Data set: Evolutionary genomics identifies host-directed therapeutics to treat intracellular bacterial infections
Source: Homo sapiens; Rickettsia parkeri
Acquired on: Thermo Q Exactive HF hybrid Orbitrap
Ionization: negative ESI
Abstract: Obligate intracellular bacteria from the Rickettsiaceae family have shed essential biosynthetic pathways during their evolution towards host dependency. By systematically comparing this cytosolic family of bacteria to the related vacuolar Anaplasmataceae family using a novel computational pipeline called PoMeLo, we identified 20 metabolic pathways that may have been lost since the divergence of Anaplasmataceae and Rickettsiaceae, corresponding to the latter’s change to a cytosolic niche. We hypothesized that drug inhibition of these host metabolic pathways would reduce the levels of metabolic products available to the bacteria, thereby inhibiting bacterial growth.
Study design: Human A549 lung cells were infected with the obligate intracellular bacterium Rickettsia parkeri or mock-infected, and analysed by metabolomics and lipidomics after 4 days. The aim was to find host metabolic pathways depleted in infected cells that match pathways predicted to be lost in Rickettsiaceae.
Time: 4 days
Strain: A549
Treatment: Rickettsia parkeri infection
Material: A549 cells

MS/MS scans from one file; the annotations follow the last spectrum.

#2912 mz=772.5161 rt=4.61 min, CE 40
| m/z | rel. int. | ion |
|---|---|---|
| 281.248 | 100 | C18H33O2- |
| 78.957 | 84 |  |
| 301.801 | 82 |  |
| 152.995 | 55 | C3H6O5P- |
| 685.481 | 52 | C38H70O8P- (loss of C3H5NO2) |
| 253.217 | 38 | C16H29O2- |
| 267.233 | 35 | C17H31O2- |
| 251.200 | 33 |  |
| 772.518 | 21 | C41H75NO10P- (precursor) |
| 279.234 | 18 |  |
| 221.981 | 18 | C5H5NO7P- |
| 671.459 | 18 |  |
| 181.801 | 17 |  |
| 448.230 | 17 | C17H39NO10P- |
#2915 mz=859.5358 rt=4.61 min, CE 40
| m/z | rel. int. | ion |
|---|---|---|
| 859.536 | 100 | C45H80O13P- (precursor) |
| 78.958 | 83 |  |
| 281.249 | 59 | C18H33O2- |
| 279.233 | 52 | C18H31O2- |
| 241.012 | 39 | C6H10O8P- |
| 152.995 | 22 | C3H6O5P- |
| 96.968 | 22 |  |
| 223.001 | 9 | C6H8O7P- |
| 579.294 | 6 | C27H48O11P- |
| 417.241 | 6 | C21H38O6P- |
| 255.234 | 6 |  |
| 301.784 | 4 |  |
| 305.248 | 4 | C20H33O2- |
| 259.021 | 3 |  |
#2921 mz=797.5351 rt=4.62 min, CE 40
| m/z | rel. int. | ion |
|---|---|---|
| 281.248 | 100 | C18H33O2- |
| 305.248 | 75 | C20H33O2- |
| 797.534 | 27 | C44H78O10P- (precursor) |
| 78.958 | 11 |  |
| 301.812 | 9 |  |
| 301.773 | 8 |  |
| 152.995 | 7 | C3H6O5P- |
| 59.013 | 7 |  |
| 255.232 | 6 |  |
| 331.263 | 6 |  |
| 266.034 | 5 |  |
| 667.277 | 4 |  |
| 154.001 | 4 |  |

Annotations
2912 (772.5161): Lipid: PS 17:1_18:1 (C41H76NO10P, [M-H]-).
2915 (859.5358): phosphatidylinositol; PI 18:1_18:2; C45H81O13P; [M-H]-.
2921 (797.5351): [M-H]- of PG 18:1_20:3, C44H79O10P (rule-based lipid annotation).
